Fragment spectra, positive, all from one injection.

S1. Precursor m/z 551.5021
55.055:7[C4H7+] 57.070:100[C4H9+] 58.073:4 64.978:5 67.054:26[C5H7+] 69.070:25[C5H9+] 71.086:92[C5H11+] 73.988:4 81.070:51[C6H9+] 83.086:33[C6H11+] 85.101:46[C6H13+] 93.970:4 95.085:71[C7H11+] 96.926:4 97.101:15[C7H13+] 109.101:32[C8H13+] 123.117:16[C9H15+] 239.237:11[C16H31O+] 298.347:10 483.191:6 551.501:76[C35H67O4+ precursor]
The ion is C35H67O4+. Class: Glycerolipids. Confidence 1.00. Retention 5.7 min.

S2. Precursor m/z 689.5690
55.055:4[C4H7+] 57.070:45[C4H9+] 67.055:10[C5H7+] 69.070:10[C5H9+] 71.086:87[C5H11+] 81.070:23[C6H9+] 83.086:21[C6H11+] 85.101:29[C6H13+] 95.085:36[C7H11+] 97.101:12[C7H13+] 99.080:51[C6H11O+] 99.117:3 109.101:22[C8H13+] 111.117:4[C8H15+] 123.117:10[C9H15+] 137.132:4[C10H17+] 239.236:9[C16H31O+] 383.317:5[C23H43O4+] 405.298:5[C23H42NaO4+] 411.346:48 412.350:6 433.328:45[C25H46NaO4+] 434.333:6 461.359:3 551.504:16 573.484:16[C35H66NaO4+ (loss of C6H12O2)] 574.489:3 689.568:100[C41H78NaO6+ precursor]
C41H78NaO6+; most likely C41H78O6 as [M+Na]+. No structure assigned. Class: Glycerolipids. Confidence 0.97. Retention 5.8 min.

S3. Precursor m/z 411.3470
55.055:3 57.070:34[C4H9+] 67.054:7[C5H7+] 69.070:4[C5H9+] 71.086:100[C5H11+] 80.948:3 81.070:12[C6H9+] 83.086:13[C6H11+] 85.101:15[C6H13+] 90.977:9 95.086:22[C7H11+] 97.101:8[C7H13+] 99.080:58[C6H11O+] 100.084:2 109.101:12[C8H13+] 122.947:2 123.117:8[C9H15+] 145.116:2 216.922:3 217.133:2 239.238:8[C16H31O+ (loss of C9H16O3)] 289.251:2 371.161:3 404.073:2 411.346:54[C25H47O4+ precursor]
The ion is C25H47O4+. May be an in-source fragment. Confidence 1.00. Retention 5.9 min.

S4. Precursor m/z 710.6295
55.055:10[C4H7+] 57.070:43[C4H9+] 67.054:12[C5H7+] 69.070:16[C5H9+] 71.086:81[C5H11+] 81.070:34[C6H9+] 83.086:42[C6H11+] 85.101:14[C6H13+] 90.977:11 93.070:11[C7H9+] 95.085:62[C7H11+] 97.101:12[C7H13+] 99.080:56[C6H11O+] 109.101:31[C8H13+] 121.101:8[C9H13+] 123.116:10[C9H15+] 135.117:14[C10H15+] 194.966:7 195.080:8[C14H11O+] 411.347:100[C25H47O4+] 437.362:90[C27H49O4+] 566.477:7[C34H64NO5+ (loss of C9H20O)] 577.518:42[C37H69O4+ (loss of C6H15NO2)] 578.523:9
Lipid: TG 40:1 (C43H80O6, [M+NH4]+). Retention 5.9 min.

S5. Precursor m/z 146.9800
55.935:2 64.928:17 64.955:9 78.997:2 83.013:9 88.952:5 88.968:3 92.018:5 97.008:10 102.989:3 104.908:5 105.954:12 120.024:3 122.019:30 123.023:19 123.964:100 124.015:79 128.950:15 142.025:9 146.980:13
No confident match or formula. Retention 6.5 min.

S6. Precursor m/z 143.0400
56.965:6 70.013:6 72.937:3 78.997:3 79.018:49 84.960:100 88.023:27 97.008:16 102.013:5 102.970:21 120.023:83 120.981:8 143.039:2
Unassigned. Retention 9.9 min.

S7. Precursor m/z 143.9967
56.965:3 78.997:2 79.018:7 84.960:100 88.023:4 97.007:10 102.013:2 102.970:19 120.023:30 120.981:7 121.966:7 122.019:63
Unassigned. Retention 9.9 min.

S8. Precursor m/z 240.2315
55.054:8[C4H7+ (loss of C11H23NO)] 60.045:23[C2H6NO+ (loss of C13H24)] 69.070:35[C5H9+ (loss of C10H21NO)] 83.085:25[C6H11+ (loss of C9H19NO)] 97.101:26[C7H13+ (loss of C8H17NO)] 111.117:21[C8H15+ (loss of C7H15NO)] 148.977:5 176.959:19 198.221:49[C13H28N+ (loss of C2H2O)] 240.232:100[C15H30NO+ precursor]
The ion is C15H30NO+. Confidence 1.00. Retention 10.3 min.

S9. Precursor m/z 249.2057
57.070:14[C4H9+ (loss of C9H20O4)] 59.049:100[C3H7O+ (loss of C10H22O3)] 88.047:3 104.882:3 115.111:6[C7H15O+ (loss of C6H14O3)] 121.101:3 125.091:5 129.938:3 207.982:3
C13H29O4+; most likely C13H28O4 as [M+H]+. No structure assigned. Class: Organooxygen compounds. Confidence 0.97. Retention 10.5 min.
Ranked candidates for C13H28O4 [M+H]+: 11% Tri(propylene glycol) butyl ether, CCCCOCC(C)OCC(C)OCC(C)O; 4% 2-[2-(2-butoxypropoxy)propoxy]propan-1-ol, CCCCOC(C)COC(C)COC(C)CO; 3% 3-[3-(3-butoxypropoxy)propoxy]propan-1-ol, CCCCOCCCOCCCOCCCO; 82% something else

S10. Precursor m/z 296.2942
55.055:9[C4H7+] 56.893:3 57.070:26[C4H9+] 60.045:21[C2H6NO+] 65.987:3 69.070:31[C5H9+] 71.086:24[C5H11+] 79.963:3 80.948:5 83.086:43[C6H11+] 85.101:15[C6H13+] 90.977:5 93.091:4 97.101:32[C7H13+ (loss of C12H25NO)] 111.117:26[C8H15+ (loss of C11H23NO)] 117.960:7 195.137:35 254.284:45[C17H36N+ (loss of C2H2O)] 279.151:4 296.294:100[C19H38NO+ precursor]
The ion is C19H38NO+. Confidence 1.00. Retention 10.5 min.

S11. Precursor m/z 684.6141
57.070:39[C4H9+] 69.070:8[C5H9+] 71.086:46[C5H11+] 81.070:20[C6H9+] 83.086:11[C6H11+] 85.101:21[C6H13+] 95.086:8[C7H11+] 97.101:6[C7H13+] 99.080:33[C6H11O+] 109.101:7[C8H13+] 123.116:6[C9H15+] 326.881:6 383.312:7[C23H43O4+] 411.346:100[C25H47O4+] 412.347:8 439.378:8[C27H51O4+] 551.500:25[C35H67O4+ (loss of C6H15NO2)]
Lipid: TG 38:0 (C41H78O6, [M+NH4]+). Retention 10.5 min.

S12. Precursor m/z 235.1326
57.070:31[C4H9+ (loss of C10H10O3)] 73.028:4[C3H5O2+ (loss of C11H14O)] 81.070:4[C6H9+ (loss of C8H10O3)] 95.049:4[C6H7O+ (loss of C8H12O2)] 124.087:5 130.966:5 134.097:4 136.085:4 161.060:14[C10H9O2+ (loss of C4H10O)] 170.943:6 176.118:4 179.070:27[C10H11O3+ (loss of C4H8)] 179.106:5[C11H15O2+ (loss of C3H4O)] 217.121:4[C14H17O2+ (loss of H2O)] 235.133:100[C14H19O3+ precursor]
The ion is C14H19O3+. Confidence 1.00. Retention 10.5 min.

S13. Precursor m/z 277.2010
57.070:25[C4H9+] 59.050:100[C3H7O+] 76.951:3 87.044:17[C4H7O2+ (loss of C10H22O3)] 90.977:5 147.044:4 165.038:3 165.054:9 186.067:2 223.863:2 254.064:3 275.264:3
C14H29O5+; most likely C14H28O5 as [M+H]+. No structure assigned. Confidence 0.97. Retention 10.6 min.

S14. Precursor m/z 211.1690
57.070:55[C4H9+ (loss of C9H14O2)] 59.049:31[C3H7O+ (loss of C10H16O)] 69.070:8[C5H9+ (loss of C8H14O2)] 71.086:9[C5H11+ (loss of C8H12O2)] 73.065:7[C4H9O+ (loss of C9H14O)] 85.028:32[C4H5O2+ (loss of C9H18)] 88.968:7 95.086:8[C7H11+ (loss of C6H12O2)] 97.065:100[C6H9O+ (loss of C7H14O)] 97.101:9[C7H13+ (loss of C6H10O2)] 99.044:34[C5H7O2+ (loss of C8H16)] 109.101:10[C8H13+ (loss of C5H10O2)] 115.112:20[C7H15O+ (loss of C6H8O)] 119.957:35 123.080:6[C8H11O+ (loss of C5H12O)] 127.075:8[C7H11O2+ (loss of C6H12)] 128.950:82 129.934:12 137.096:20[C9H13O+ (loss of C4H10O)] 137.968:11 141.091:11[C8H13O2+ (loss of C5H10)] 146.961:67 147.945:26 155.106:49[C9H15O2+ (loss of C4H8)] 169.977:18 170.095:7 193.159:19[C13H21O+ (loss of H2O)] 211.169:63[C13H23O2+ precursor]
C13H23O2+; most likely C13H22O2 as [M+H]+. No structure assigned. Confidence 0.94. Retention 10.6 min.

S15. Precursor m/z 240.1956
55.055:17[C4H7+ (loss of C10H19NO2)] 57.070:30[C4H9+ (loss of C10H17NO2)] 60.045:10[C2H6NO+ (loss of C12H20O)] 69.070:39[C5H9+ (loss of C9H17NO2)] 71.049:9[C4H7O+ (loss of C10H19NO)] 71.086:10[C5H11+ (loss of C9H15NO2)] 81.070:7[C6H9+ (loss of C8H17NO2)] 83.085:42[C6H11+ (loss of C8H15NO2)] 85.101:13[C6H13+ (loss of C8H13NO2)] 89.060:31 95.085:25[C7H11+ (loss of C7H15NO2)] 97.064:7[C6H9O+ (loss of C8H17NO)] 97.101:33[C7H13+ (loss of C7H13NO2)] 102.091:8[C5H12NO+ (loss of C9H14O)] 109.101:27[C8H13+ (loss of C6H13NO2)] 123.117:13[C9H15+ (loss of C5H11NO2)] 130.967:10 133.086:8 135.118:7[C10H15+ (loss of C4H11NO2)] 148.976:10 176.959:14 198.222:8 200.200:100 228.834:7 240.196:43[C14H26NO2+ precursor]
The ion is C14H26NO2+. Confidence 0.93. Retention 10.6 min.

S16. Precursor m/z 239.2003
55.055:5[C4H7+ (loss of C11H20O2)] 57.034:4 57.070:31[C4H9+ (loss of C11H18O2)] 67.054:6[C5H7+ (loss of C10H20O2)] 69.070:17[C5H9+ (loss of C10H18O2)] 71.049:4[C4H7O+ (loss of C11H20O)] 71.086:20[C5H11+ (loss of C10H16O2)] 81.039:3 81.070:19[C6H9+ (loss of C9H18O2)] 83.085:14[C6H11+ (loss of C9H16O2)] 85.101:4[C6H13+ (loss of C9H14O2)] 89.060:100 91.054:4[C7H7+ (loss of C8H20O2)] 95.085:31[C7H11+ (loss of C8H16O2)] 99.044:3 107.086:4 109.101:8[C8H13+ (loss of C7H14O2)] 121.102:5[C9H13+ (loss of C6H14O2)] 123.117:14[C9H15+ (loss of C6H12O2)] 133.086:34 135.117:6[C10H15+ (loss of C5H12O2)] 137.095:13[C9H13O+ (loss of C6H14O)] 137.132:4 149.133:3 179.181:4[C13H23+ (loss of C2H4O2)] 239.199:6[C15H27O2+ precursor]
C15H27O2+; most likely C15H26O2 as [M+H]+. No structure assigned. Confidence 0.94. Retention 10.6 min.

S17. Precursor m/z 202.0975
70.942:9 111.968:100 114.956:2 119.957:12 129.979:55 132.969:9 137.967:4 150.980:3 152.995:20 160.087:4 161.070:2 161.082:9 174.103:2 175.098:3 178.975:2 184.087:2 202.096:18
Unassigned. Retention 10.7 min.

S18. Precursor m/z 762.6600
55.055:11[C4H7+] 57.070:97[C4H9+] 67.054:63[C5H7+] 69.070:40[C5H9+] 71.086:6[C5H11+] 79.054:12[C6H7+] 81.070:100[C6H9+] 83.086:34[C6H11+] 85.101:11[C6H13+] 93.070:27[C7H9+] 95.085:87[C7H11+] 97.101:21[C7H13+] 107.085:22[C8H11+] 109.101:41[C8H13+] 121.101:30[C9H13+] 123.117:20[C9H15+] 127.111:40[C8H15O+] 135.117:10[C10H15+] 137.132:8[C10H17+] 149.132:10[C11H17+] 155.143:7[C10H19O+] 263.237:9[C18H31O+] 463.378:74[C29H51O4+] 464.380:8 465.393:99[C29H53O4+] 466.394:9 552.466:7[C33H62NO5+] 601.520:24[C39H69O4+ (loss of C8H19NO2)]
triacylglycerol; TG 44:3; C47H84O6; [M+NH4]+. Retention 10.7 min.

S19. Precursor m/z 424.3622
52.962:5 57.070:34[C4H9+] 71.086:25[C5H11+] 73.065:5[C4H9O+] 85.101:9[C6H13+] 89.060:100 133.086:45 168.156:5 177.112:7 230.802:6 239.149:11[C10H23O6+ (loss of C12H27N)] 399.776:6 407.336:13[C22H47O6+ (loss of NH3)]
[M+NH4]+ of C22H46O6: Laureth-5, CCCCCCCCCCCCOCCOCCOCCOCCOCCO, or an isomer much like it. Class: Organooxygen compounds. Confidence 0.93. Retention 10.8 min.
Ranked candidates for C22H46O6 [M+NH4]+: 38% Laureth-5, CCCCCCCCCCCCOCCOCCOCCOCCOCCO; 7% CCCCCC(C)CCCCCOCCOCCOCCOCCOCCO; 6% CCCCCCCCC(C)CCOCCOCCOCCOCCOCCO; 3% CCCCCCC(C)CCCCOCCOCCOCCOCCOCCO; 46% something else

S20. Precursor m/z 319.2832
57.070:30[C4H9+] 70.924:5 71.086:36[C5H11+] 81.070:7[C6H9+] 85.101:12[C6H13+] 89.060:100 109.101:10[C8H13+] 133.086:9 137.027:7 151.096:13[C6H15O4+ (loss of C12H24)] 272.855:11
C18H39O4+; most likely C18H38O4 as [M+H]+. No structure assigned. Class: Organooxygen compounds. Confidence 0.96. Retention 10.8 min.
Ranked candidates for C18H38O4 [M+H]+: 30% Triethylene Glycol Monododecyl Ether, CCCCCCCCCCCCOCCOCCOCCO; 70% something else

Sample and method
MS platform: Q Exactive
This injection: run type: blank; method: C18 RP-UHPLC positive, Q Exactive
Title: cheese cultures - Jan 2018
Tags: cheese, bacteria, fungi, untargeted
Accession: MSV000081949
